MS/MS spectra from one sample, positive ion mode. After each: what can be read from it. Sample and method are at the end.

Scan(Spectrum="S1", PrecMz=696.4535, Charge="1+", mz_values=[187.1086, 256.1295, 264.2343, 274.1389, 292.2255, 293.2289, 351.2598, 361.2471, 379.2623, 380.2594, 420.2826, 430.2696, 448.2836, 466.2900], intensity_values=[161, 542, 322, 191, 999, 215, 277, 304, 316, 213, 190, 191, 622, 210], ann=["C8H15N2O3+", "C11H18N3O4+", "", "C11H20N3O5+", "C18H30NO2+", "", "C15H35N4O5+", "C21H33N2O3+", "C26H35O2+", "C25H34NO2+", "", "C24H36N3O4+", "", ""])
Interpretation: Likely formula C35H61N5O9 ([M+H]+, ion C35H62N5O9+). Class: Peptidomimetics. Confidence 0.96. RT 401 s.
Possible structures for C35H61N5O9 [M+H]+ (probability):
- Stephensiolide J, CCCCCCCCC=CCCCC(=O)NC1C(=O)NC(CO)C(=O)NC(CO)C(=O)NC(C(C)C)C(=O)NC(C(C)CC)C(=O)OC1C, p=0.18
- not listed, p=0.82

Scan(Spectrum="S2", PrecMz=257.2263, Charge="1+", mz_values=[105.0705, 117.0705, 119.0859, 131.0820, 133.1005, 145.1022, 146.1123, 147.1153, 148.1239, 159.1166, 175.1460, 187.1474, 201.1644, 257.2264], intensity_values=[495, 310, 414, 303, 547, 999, 233, 455, 263, 426, 440, 379, 449, 235], ann=["C8H9+", "C9H9+", "C9H11+", "", "C10H13+", "C11H13+", "", "C11H15+", "", "C12H15+", "", "C14H19+", "C15H21+", "C19H29+ (precursor)"])
Interpretation: Composition C19H29+; not identified further. Confidence 0.99. RT 427 s.

Scan(Spectrum="S3", PrecMz=282.2797, Charge="1+", mz_values=[102.0906, 105.0652, 109.0635, 145.1034, 147.1204, 182.1908, 183.1927, 200.2010, 200.2471, 201.2029, 207.1095, 282.2777], intensity_values=[90, 45, 58, 77, 46, 49, 77, 999, 37, 112, 52, 181], ann=["C5H12NO+", "", "C7H9O+", "", "", "C12H24N+", "", "C12H26NO+", "", "", "", "C18H36NO+ (precursor)"])
Interpretation: Likely formula C18H35NO ([M+H]+, ion C18H36NO+). Confidence 0.95. RT 431 s.
Possible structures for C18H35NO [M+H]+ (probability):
- N-cyclohexyldodecanamide, CCCCCCCCCCCC(=O)NC1CCCCC1, p=0.46
- not listed, p=0.54

Scan(Spectrum="S4", PrecMz=913.7256, Charge="1+", mz_values=[163.1470, 189.1590, 191.1795, 192.1840, 203.1801, 205.1933, 235.1680, 249.1864, 393.3505, 411.3636, 412.3640, 439.3566, 440.3602, 457.3692], intensity_values=[121, 130, 926, 145, 324, 96, 78, 419, 121, 946, 381, 999, 317, 140], ann=["C12H19+", "", "C14H23+", "", "C15H23+", "C15H25+", "C15H23O2+", "C16H25O2+", "C29H45+", "C29H47O+", "", "C30H47O2+", "", "C30H49O3+"])
Interpretation: Composition C60H97O6+; not identified further. Confidence 0.96. RT 434 s.

Scan(Spectrum="S5", PrecMz=382.3098, Charge="1+", mz_values=[114.0899, 128.0645, 133.1007, 143.0843, 159.1168, 160.1216, 171.1204, 173.1328, 185.1341, 223.1490, 254.1946, 300.2300, 301.2366, 382.3109], intensity_values=[31, 27, 44, 24, 239, 27, 48, 173, 86, 38, 24, 423, 63, 999], ann=["C6H12NO+", "", "C10H13+", "C11H11+", "C12H15+", "", "", "C13H17+", "", "C17H19+", "", "C20H30NO+", "", "C26H40NO+ (precursor)"])
Interpretation: Likely formula C26H39NO ([M+H]+, ion C26H40NO+). Class: Prenol lipids. Confidence 0.94. RT 454 s.
Possible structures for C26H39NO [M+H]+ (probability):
- CC(C)c1ccc2c(c1)CCC1C(C)(C(=O)NC3CCCCC3)CCCC21C, p=0.48
- C=C1CC23CCC4C(C)(C(=O)NC5CCCCC5)CCCC4(C)C2=CCC1C3, p=0.12
- not listed, p=0.40

Scan(Spectrum="S6", PrecMz=393.3149, Charge="1+", mz_values=[157.1026, 159.1146, 197.1235, 201.1635, 207.1175, 209.1314, 221.1346, 223.1480, 235.1478, 249.1645, 250.1705, 251.1832, 375.3043, 376.3094], intensity_values=[318, 206, 186, 206, 252, 246, 178, 338, 636, 999, 556, 526, 760, 295], ann=["", "", "", "C15H21+", "C16H15+", "C16H17+", "", "C17H19+", "C18H19+", "C19H21+", "", "", "C28H39+", ""])
Interpretation: Ion formula probably C28H41O+. Confidence 0.86. RT 481 s.

Scan(Spectrum="S7", PrecMz=675.6761, Charge="1+", mz_values=[256.2635, 257.2635, 338.3423, 339.3448, 340.3476], intensity_values=[246, 23, 999, 232, 30], ann=["C16H34NO+", "", "C22H44NO+", "", ""])
Interpretation: Composition C44H87N2O2+; not identified further. Confidence 0.96. RT 500 s.

Scan(Spectrum="S8", PrecMz=728.5661, Charge="1+", mz_values=[259.2438, 272.2579, 276.2693, 277.2716, 284.2951, 294.2794, 366.3733, 367.3780, 368.3169, 530.4960, 531.5023, 532.5060, 548.5081, 549.5132], intensity_values=[102, 158, 999, 186, 98, 89, 402, 46, 97, 155, 40, 56, 51, 40], ann=["", "C16H34NO2+", "C19H34N+", "", "C18H38NO+", "C19H36NO+", "C24H48NO+", "", "C22H42NO3+", "C35H64NO2+", "", "C35H66NO2+", "", ""])
Interpretation: Likely formula C41H77NO9 ([M+H]+, ion C41H78NO9+). Confidence 0.97. RT 530 s.

Scan(Spectrum="S9", PrecMz=716.5639, Charge="1+", mz_values=[95.0859, 135.1199, 248.2461, 262.2553, 264.2639, 272.2571, 282.2763, 283.2879, 518.4855, 536.5001, 537.5069, 554.5169, 555.5154, 610.4613], intensity_values=[73, 119, 109, 232, 245, 199, 301, 71, 150, 999, 431, 130, 83, 114], ann=["C7H11+", "", "", "", "", "C16H34NO2+", "C18H36NO+", "", "", "C34H66NO3+", "", "C34H68NO4+", "C38H67O2+", ""])
Interpretation: Likely formula C40H77NO9 ([M+H]+, ion C40H78NO9+). Confidence 0.91. RT 530 s.

Scan(Spectrum="S10", PrecMz=814.6383, Charge="1+", mz_values=[97.1008, 184.0725, 217.1986, 260.2349, 261.2225, 278.2427, 296.2604, 356.3551, 616.5791, 634.5776, 635.5780, 636.5893, 652.5839, 653.5868], intensity_values=[146, 261, 139, 164, 446, 300, 183, 143, 126, 999, 455, 147, 496, 232], ann=["C7H13+", "", "", "C18H30N+", "C18H29O+", "", "", "", "C44H74N+", "C40H76NO4+", "", "C40H78NO4+", "C40H78NO5+", ""])
Interpretation: Likely formula C46H87NO10 ([M+H]+, ion C46H88NO10+). Class: Sphingolipids. Confidence 0.93. RT 536 s.

Scan(Spectrum="S11", PrecMz=742.5817, Charge="1+", mz_values=[259.2418, 262.2503, 276.2675, 277.2710, 286.2746, 290.2867, 294.2781, 324.2899, 352.3178, 382.3347, 544.5051, 545.5176, 546.5153, 562.5151], intensity_values=[229, 44, 999, 175, 209, 62, 161, 61, 77, 82, 199, 81, 107, 95], ann=["C19H31+", "C18H32N+", "C19H34N+", "", "C17H36NO2+", "", "C19H36NO+", "C20H38NO2+", "C22H42NO2+", "", "C36H66NO2+", "", "", "C36H68NO3+"])
Interpretation: [M+H]+ of HexCer 36:2;O3, C42H79NO9. Confidence 0.94. RT 544 s.

Scan(Spectrum="S12", PrecMz=368.3866, Charge="1+", mz_values=[95.0836, 121.0994, 130.1589, 131.1681, 186.1877, 238.2540, 256.2630, 257.2680, 284.2941, 285.2981, 312.3262, 313.3284, 366.3723, 368.3876], intensity_values=[9, 11, 64, 12, 9, 14, 50, 15, 31, 23, 191, 36, 13, 999], ann=["", "", "C8H20N+", "", "", "C16H32N+", "C16H34NO+", "", "C18H38NO+", "", "C20H42NO+", "", "", "C24H50NO+ (precursor)"])
Interpretation: Likely formula C24H49NO ([M+H]+, ion C24H50NO+). Confidence 0.93. RT 556 s.
Possible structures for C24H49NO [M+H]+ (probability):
- N,N-dibutylhexadecanamide, CCCCCCCCCCCCCCCC(=O)N(CCCC)CCCC, p=0.43
- CCCCCCCCCCCCCCCC(=O)N(CC(C)C)CC(C)C (in silico), p=0.08
- not listed, p=0.49

Scan(Spectrum="S13", PrecMz=762.5068, Charge="1+", mz_values=[95.0848, 120.9650, 159.1257, 164.0074, 327.0902, 439.2242, 593.3765, 599.4990, 621.4818, 622.4659, 634.4169, 719.5049, 720.5067, 762.5156], intensity_values=[224, 481, 218, 999, 205, 489, 224, 615, 601, 265, 205, 471, 466, 655], ann=["C7H11+", "", "", "", "", "C23H36O6P+", "", "", "", "", "C36H61NO6P+", "C42H72O7P+", "", ""])
Interpretation: phosphatidylethanolamine; PE 38:7; C43H72NO8P; [M+H]+. RT 581 s.

Scan(Spectrum="S14", PrecMz=547.3986, Charge="1+", mz_values=[95.0814, 167.0777, 193.0139, 194.0112, 224.2305, 261.0193, 270.2327, 305.1389, 323.1473, 349.3390, 356.1817, 419.1570, 426.9539, 494.0076], intensity_values=[131, 134, 999, 145, 125, 125, 122, 612, 136, 134, 138, 126, 117, 234], ann=["", "", "C9H5O5+", "", "", "", "", "C17H21O5+", "C17H23O6+", "", "", "", "", ""])
Interpretation: Likely formula C33H54O6 ([M+H]+, ion C33H55O6+). Confidence 0.90. RT 593 s.
Possible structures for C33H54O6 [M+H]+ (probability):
- trioctyl benzene-1,2,4-tricarboxylate, CCCCCCCCOC(=O)c1ccc(C(=O)OCCCCCCCC)c(C(=O)OCCCCCCCC)c1, p=0.30
- Tris(2-ethylhexyl)trimellitate, CCCCC(CC)COC(=O)c1ccc(C(=O)OCC(CC)CCCC)c(C(=O)OCC(CC)CCCC)c1, p=0.27
- not listed, p=0.43

Scan(Spectrum="S15", PrecMz=656.6157, Charge="1+", mz_values=[245.1172, 247.2507, 252.2693, 264.2688, 265.2446, 282.2783, 283.3091, 300.2902, 396.9694, 556.5883, 588.5595, 620.6227, 638.6068, 639.6143], intensity_values=[86, 113, 90, 212, 103, 999, 103, 279, 109, 119, 93, 192, 490, 144], ann=["", "", "C17H34N+", "C18H34N+", "", "C18H36NO+", "", "C18H38NO2+", "", "", "C35H74NO5+", "", "C40H80NO4+", ""])
Interpretation: Composition C40H82NO5+; not identified further. Class: Sphingolipids. Confidence 0.97. RT 687 s.

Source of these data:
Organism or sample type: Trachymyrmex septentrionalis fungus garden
Instrument: maXis
Sample: extract: DCM:MeOH 2:1; method: C18 UHPLC, maXis Q-TOF ESI; material: fungus garden
Title: 20180213 NSF FGA metadata MassIVE
Tags: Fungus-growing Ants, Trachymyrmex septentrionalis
